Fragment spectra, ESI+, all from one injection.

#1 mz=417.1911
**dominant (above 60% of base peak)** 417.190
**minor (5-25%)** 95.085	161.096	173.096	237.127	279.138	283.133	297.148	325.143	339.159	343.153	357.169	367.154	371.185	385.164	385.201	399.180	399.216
Best ion formula, uncertain: C23H29O7+. Another ion of the same compound would help confirm this. (p = 0.75). Retention time: 8.6 min.
Peaks:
  95.085: C7H11+
  161.096: C11H13O+
  173.096: C12H13O+
  237.127: C17H17O+
  279.138: C19H19O2+
  283.133: C18H19O3+
  297.148: C19H21O3+
  325.143: C20H21O4+
  339.159: C21H23O4+
  343.153: C20H23O5+
  357.169: C21H25O5+
  367.154: C22H23O5+
  371.185: C22H27O5+
  385.164: C22H25O6+
  399.180: C23H27O6+
  417.190: precursor

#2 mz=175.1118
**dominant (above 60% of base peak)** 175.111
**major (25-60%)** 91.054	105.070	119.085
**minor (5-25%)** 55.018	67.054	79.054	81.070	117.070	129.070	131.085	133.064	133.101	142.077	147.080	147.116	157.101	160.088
Ion formula C12H15O+; adduct and structure open. (p = 1.00). Retention time: 8.6 min.
Peaks:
  55.018: C3H3O+
  67.054: C5H7+
  79.054: C6H7+
  81.070: C6H9+
  91.054: C7H7+
  105.070: C8H9+
  117.070: C9H9+
  119.085: C9H11+
  129.070: C10H9+
  131.085: C10H11+
  133.064: C9H9O+
  133.101: C10H13+
  142.077: C11H10+•
  147.080: C10H11O+
  147.116: C11H15+
  157.101: C12H13+
  160.088: C11H12O+•
  175.111: precursor

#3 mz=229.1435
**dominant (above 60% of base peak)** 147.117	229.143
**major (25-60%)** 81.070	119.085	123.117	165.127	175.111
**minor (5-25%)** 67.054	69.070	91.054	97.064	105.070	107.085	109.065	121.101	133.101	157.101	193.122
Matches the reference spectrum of FA 12:2;O2: C12H20O4, ion [M+H]+. (fatty acid). Retention time: 8.6 min.
Peaks:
  67.054: C5H7+
  69.070: C5H9+
  81.070: C6H9+
  91.054: C7H7+
  97.064: C6H9O+
  105.070: C8H9+
  107.085: C8H11+
  109.065: C7H9O+
  119.085: C9H11+
  121.101: C9H13+
  123.117: C9H15+
  133.101: C10H13+
  147.117: C11H15+
  157.101: C12H13+
  165.127: C11H17O+
  175.111: C12H15O+
  193.122: C12H17O2+
  229.143: precursor

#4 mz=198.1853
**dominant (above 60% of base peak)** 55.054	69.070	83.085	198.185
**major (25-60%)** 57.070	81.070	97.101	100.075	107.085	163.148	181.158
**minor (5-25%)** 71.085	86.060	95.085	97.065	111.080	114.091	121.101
Ion formula C12H24NO+; adduct and structure open. Class: Fatty Acyls. (p = 1.00). Retention time: 8.6 min.
Peaks:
  55.054: C4H7+
  57.070: C4H9+
  69.070: C5H9+
  71.085: C5H11+
  81.070: C6H9+
  83.085: C6H11+
  86.060: C4H8NO+
  95.085: C7H11+
  97.065: C6H9O+
  97.101: C7H13+
  100.075: C5H10NO+
  107.085: C8H11+
  111.080: C7H11O+
  114.091: C6H12NO+
  121.101: C9H13+
  163.148: C12H19+
  181.158: C12H21O+
  198.185: precursor

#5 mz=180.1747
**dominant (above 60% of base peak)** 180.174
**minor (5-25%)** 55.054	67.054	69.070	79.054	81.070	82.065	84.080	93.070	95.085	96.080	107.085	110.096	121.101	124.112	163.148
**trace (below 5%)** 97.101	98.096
Ion formula C12H22N+; adduct and structure open. (p = 1.00). Retention time: 8.6 min.
Peaks:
  55.054: C4H7+
  67.054: C5H7+
  69.070: C5H9+
  79.054: C6H7+
  81.070: C6H9+
  82.065: C5H8N+
  84.080: C5H10N+
  93.070: C7H9+
  95.085: C7H11+
  96.080: C6H10N+
  97.101: C7H13+
  98.096: C6H12N+
  107.085: C8H11+
  110.096: C7H12N+
  121.101: C9H13+
  124.112: C8H14N+
  163.148: C12H19+
  180.174: precursor

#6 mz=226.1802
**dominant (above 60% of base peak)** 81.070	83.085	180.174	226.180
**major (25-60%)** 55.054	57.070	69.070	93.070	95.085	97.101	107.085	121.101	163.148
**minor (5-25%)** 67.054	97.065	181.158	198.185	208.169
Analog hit: FA 13:1;O2 | [M+H-H2O]+ | delta -0.9840 | +HN -O. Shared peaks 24, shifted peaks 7. That gives C13H24NO2+. Probably O replaced by NH (such as acid to amide); the site is not known. The formula is firmer than the structure. Retention time: 8.6 min.
Peaks:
  55.054: C4H7+
  57.070: C4H9+
  67.054: C5H7+
  69.070: C5H9+
  81.070: C6H9+
  83.085: C6H11+
  93.070: C7H9+
  95.085: C7H11+
  97.065: C6H9O+
  97.101: C7H13+
  107.085: C8H11+
  121.101: C9H13+
  163.148: C12H19+
  180.174: C12H22N+
  181.158: C12H21O+
  226.180: precursor

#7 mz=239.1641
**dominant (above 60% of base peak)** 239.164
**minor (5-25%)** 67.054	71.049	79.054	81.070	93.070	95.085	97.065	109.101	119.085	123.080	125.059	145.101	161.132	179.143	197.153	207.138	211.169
Ion formula C14H23O3+; adduct and structure open. (p = 0.98). Retention time: 8.6 min.
Peaks:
  67.054: C5H7+
  71.049: C4H7O+
  79.054: C6H7+
  81.070: C6H9+
  93.070: C7H9+
  95.085: C7H11+
  97.065: C6H9O+
  109.101: C8H13+
  119.085: C9H11+
  123.080: C8H11O+
  125.059: C7H9O2+
  145.101: C11H13+
  161.132: C12H17+
  179.143: C12H19O+
  197.153: C12H21O2+
  207.138: C13H19O2+
  211.169: C13H23O2+
  239.164: precursor

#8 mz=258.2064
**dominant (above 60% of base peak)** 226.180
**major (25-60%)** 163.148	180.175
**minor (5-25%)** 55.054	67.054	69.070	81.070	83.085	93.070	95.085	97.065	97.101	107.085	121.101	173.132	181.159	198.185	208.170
Ion formula C14H28NO3+; adduct and structure open. Class: Fatty Acyls. (p = 1.00). Retention time: 8.6 min.
Peaks:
  55.054: C4H7+
  67.054: C5H7+
  69.070: C5H9+
  81.070: C6H9+
  83.085: C6H11+
  93.070: C7H9+
  95.085: C7H11+
  97.065: C6H9O+
  97.101: C7H13+
  107.085: C8H11+
  121.101: C9H13+
  163.148: C12H19+
  173.132: C13H17+
  180.175: C12H22N+
  181.159: C12H21O+
  198.185: C12H24NO+
  208.170: C13H22NO+
  226.180: C13H24NO2+

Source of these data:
Mass spectrometer: Orbitrap Fusion Lumos
Material: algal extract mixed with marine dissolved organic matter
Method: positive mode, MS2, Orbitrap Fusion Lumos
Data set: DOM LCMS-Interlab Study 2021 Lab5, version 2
